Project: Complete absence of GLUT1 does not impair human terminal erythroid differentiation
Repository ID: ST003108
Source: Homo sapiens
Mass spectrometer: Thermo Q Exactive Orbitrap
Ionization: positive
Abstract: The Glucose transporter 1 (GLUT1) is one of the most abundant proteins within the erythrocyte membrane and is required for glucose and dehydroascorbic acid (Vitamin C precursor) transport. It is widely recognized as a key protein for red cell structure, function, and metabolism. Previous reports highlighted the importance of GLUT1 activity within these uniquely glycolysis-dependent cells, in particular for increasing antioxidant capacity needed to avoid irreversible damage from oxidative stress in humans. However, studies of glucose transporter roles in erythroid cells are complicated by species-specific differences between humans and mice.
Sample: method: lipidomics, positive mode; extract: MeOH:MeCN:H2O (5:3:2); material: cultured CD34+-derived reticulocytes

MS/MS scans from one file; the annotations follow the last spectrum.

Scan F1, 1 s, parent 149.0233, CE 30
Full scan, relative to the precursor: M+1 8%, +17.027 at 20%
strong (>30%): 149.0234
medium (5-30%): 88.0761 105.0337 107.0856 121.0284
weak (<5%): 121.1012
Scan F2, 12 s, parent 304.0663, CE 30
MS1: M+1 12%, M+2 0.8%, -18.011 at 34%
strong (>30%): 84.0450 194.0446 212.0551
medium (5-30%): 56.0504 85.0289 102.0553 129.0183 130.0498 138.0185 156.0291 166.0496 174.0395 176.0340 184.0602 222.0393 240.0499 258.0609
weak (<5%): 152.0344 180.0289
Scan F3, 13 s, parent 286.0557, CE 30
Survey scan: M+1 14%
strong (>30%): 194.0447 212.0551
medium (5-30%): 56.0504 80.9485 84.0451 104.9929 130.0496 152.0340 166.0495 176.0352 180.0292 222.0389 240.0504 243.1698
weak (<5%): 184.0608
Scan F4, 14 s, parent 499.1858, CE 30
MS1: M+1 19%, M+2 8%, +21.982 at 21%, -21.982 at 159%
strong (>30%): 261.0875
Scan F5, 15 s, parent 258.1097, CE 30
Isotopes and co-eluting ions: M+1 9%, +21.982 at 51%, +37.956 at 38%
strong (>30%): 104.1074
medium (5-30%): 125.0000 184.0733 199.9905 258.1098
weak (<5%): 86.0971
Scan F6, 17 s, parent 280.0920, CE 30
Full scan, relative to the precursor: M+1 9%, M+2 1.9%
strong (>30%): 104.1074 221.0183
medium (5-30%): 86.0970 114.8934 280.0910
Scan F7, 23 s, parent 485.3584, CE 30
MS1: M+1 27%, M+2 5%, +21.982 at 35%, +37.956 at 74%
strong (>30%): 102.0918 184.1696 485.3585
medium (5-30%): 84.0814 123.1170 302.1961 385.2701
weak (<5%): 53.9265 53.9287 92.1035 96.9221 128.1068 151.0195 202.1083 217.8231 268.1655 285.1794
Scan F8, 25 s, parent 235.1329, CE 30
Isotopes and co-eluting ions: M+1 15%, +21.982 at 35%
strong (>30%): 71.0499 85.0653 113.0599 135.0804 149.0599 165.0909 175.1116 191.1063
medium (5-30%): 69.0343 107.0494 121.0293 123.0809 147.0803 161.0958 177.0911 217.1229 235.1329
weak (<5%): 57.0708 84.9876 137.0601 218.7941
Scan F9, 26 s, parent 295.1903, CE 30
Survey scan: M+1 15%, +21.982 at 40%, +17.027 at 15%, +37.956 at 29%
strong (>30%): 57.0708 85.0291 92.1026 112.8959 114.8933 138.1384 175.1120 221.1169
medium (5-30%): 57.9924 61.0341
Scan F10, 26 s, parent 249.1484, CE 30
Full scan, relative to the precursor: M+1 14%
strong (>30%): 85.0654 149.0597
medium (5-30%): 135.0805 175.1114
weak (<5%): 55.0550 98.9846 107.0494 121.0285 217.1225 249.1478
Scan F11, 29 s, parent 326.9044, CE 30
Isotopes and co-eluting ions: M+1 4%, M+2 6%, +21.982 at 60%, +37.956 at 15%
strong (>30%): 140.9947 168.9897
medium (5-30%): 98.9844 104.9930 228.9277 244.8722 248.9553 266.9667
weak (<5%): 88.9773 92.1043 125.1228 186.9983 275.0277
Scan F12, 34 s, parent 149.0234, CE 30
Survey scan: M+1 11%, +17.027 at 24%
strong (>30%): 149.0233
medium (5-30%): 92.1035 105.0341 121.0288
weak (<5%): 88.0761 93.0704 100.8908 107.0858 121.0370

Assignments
F1 (149.0233): Ion formula C8H5O3+; adduct and structure open. Estimated probability 0.99.
Annotated peaks: 105.0337 C7H5O+ loss of CO2; 121.0284 C7H5O2+ loss of CO; 149.0234 precursor
F2 (304.0663): Ion formula C11H14NO9+; adduct and structure open. Estimated probability 1.00.
Structure candidates, most likely first: O=C(O)CCC(C(=O)O)N1C(=O)CC(O)(CC(=O)O)C1=O as [M+H]+ 0.18; O=C(O)CCC(NC(=O)CC(O)(CC(=O)O)C(=O)O)C(=O)O as [M+H-H2O]+ 0.07; other 0.75
Annotated peaks: 56.0504 C3H6N+; 84.0450 C4H6NO+; 85.0289 C4H5O2+; 102.0553 C4H8NO2+; 129.0183 C5H5O4+; 130.0498 C5H8NO3+; 138.0185 C6H4NO3+; 156.0291 C6H6NO4+; 166.0496 C8H8NO3+; 174.0395 C6H8NO5+; 176.0340 C9H6NO3+; 180.0289 C8H6NO4+; 184.0602 C8H10NO4+; 194.0446 C9H8NO4+; 212.0551 C9H10NO5+ loss of C2H4O4; 258.0609 C10H12NO7+ loss of CH2O2
F3 (286.0557): Ion formula C11H12NO8+; adduct and structure open. Class: Carboxylic acids and derivatives.
Structure candidates, most likely first: 2-(4-carboxy-2,6-dioxo-3H-pyridin-1-yl)pentanedioic acid, O=C(O)CCC(C(=O)O)N1C(=O)C=C(C(=O)O)CC1=O as [M+H]+ 0.08; O=C(O)CCC(C(=O)O)N1C(=O)CC(O)(CC(=O)O)C1=O as [M+H-H2O]+ 0.06; other 0.86
Annotated peaks: 56.0504 C3H6N+; 84.0451 C4H6NO+; 130.0496 C5H8NO3+; 152.0340 C7H6NO3+; 166.0495 C8H8NO3+; 176.0352 C9H6NO3+; 180.0292 C8H6NO4+; 184.0608 C8H10NO4+; 194.0447 C9H8NO4+ loss of C2H4O4; 212.0551 C9H10NO5+ loss of C2H2O3; 240.0504 C10H10NO6+ loss of CH2O2
F4 (499.1858): Ion formula C16H36N4NaO8S2+; adduct and structure open. Another ion of the same compound would help confirm this.
F5 (258.1097): Putatively Glycero-3-phosphocholine (C8H21NO6P, [M]+): C[N+](C)(C)CCOP(=O)(O)OCC(O)CO.
Annotated peaks: 86.0971 C5H12N+; 104.1074 C5H14NO+; 125.0000 C2H6O4P+; 184.0733 C5H15NO4P+ loss of C3H6O2; 258.1098 precursor
F6 (280.0920): Glycero-3-phosphocholine, C[N+](C)(C)CCOP(=O)([O-])OCC(O)CO; C8H20NO6P, [M+Na]+. No standard was run. Class: Glycerophospholipids.
Structure candidates for C8H20NO6P [M+Na]+, most likely first: Glycero-3-phosphocholine, C[N+](C)(C)CCOP(=O)([O-])OCC(O)CO 0.98; other 0.02
Annotated peaks: 86.0970 C5H12N+; 104.1074 C5H14NO+ choline; 221.0183 C5H11NaO6P+ (*CCOP(=O)([O-])OCC(O)CO); 280.0910 precursor
F7 (485.3584): Likely formula C26H48N2O6 ([M+H]+, ion C26H49N2O6+). Class: Piperidines. Estimated probability 0.98.
Structure candidates for C26H48N2O6 [M+H]+, most likely first: CC1(C)CC(OC(=O)CCC(=O)OC2CC(C)(C)N(CCO)C(C)(C)C2)CC(C)(C)N1CCO 0.49; CCON1C(C)(C)CC(OC(=O)CCC(=O)OC2CC(C)(C)N(OCC)C(C)(C)C2)CC1(C)C 0.05; other 0.46
Annotated peaks: 84.0814 C5H10N+; 102.0918 C5H12NO+; 123.1170 C9H15+; 128.1068 C7H14NO+; 184.1696 C11H22NO+; 302.1961 C15H28NO5+; 385.2701 C20H37N2O5+; 485.3585 precursor
F8 (235.1329): Ion formula C14H19O3+; adduct and structure open. Estimated probability 1.00.
Annotated peaks: 69.0343 C4H5O+; 71.0499 C4H7O+; 85.0653 C5H9O+; 107.0494 C7H7O+; 113.0599 C6H9O2+; 121.0293 C7H5O2+; 123.0809 C8H11O+; 135.0804 C9H11O+; 137.0601 C8H9O2+ loss of C6H10O; 147.0803 C10H11O+ loss of C4H8O2; 149.0599 C9H9O2+ loss of C5H10O; 161.0958 C11H13O+ loss of C3H6O2; 165.0909 C10H13O2+ loss of C4H6O; 175.1116 C12H15O+ loss of C2H4O2; 177.0911 C11H13O2+ loss of C3H6O; 191.1063 C12H15O2+ loss of C2H4O; 217.1229 C14H17O2+ loss of H2O; 235.1329 precursor
F9 (295.1903): Ion formula C17H27O4+; adduct and structure open.
Annotated peaks: 57.0708 C4H9+; 85.0291 C4H5O2+; 175.1120 C12H15O+; 221.1169 C13H17O3+ loss of C4H10O
F10 (249.1484): Ion formula C15H21O3+; adduct and structure open. Estimated probability 1.00.
Annotated peaks: 85.0654 C5H9O+; 107.0494 C7H7O+; 135.0805 C9H11O+; 149.0597 C9H9O2+; 175.1114 C12H15O+ loss of C3H6O2; 217.1225 C14H17O2+ loss of CH4O; 249.1478 precursor
F11 (326.9044): Ion formula C3H7KNaO10P2+; adduct and structure open. Another ion of the same compound would help confirm this. Estimated probability 0.97.
Annotated peaks: 140.9947 C2H6O5P+; 168.9897 C3H6O6P+
F12 (149.0234): Ion formula C8H5O3+; adduct and structure open.
Annotated peaks: 105.0341 C7H5O+ loss of CO2; 121.0288 C7H5O2+ loss of CO; 149.0233 precursor
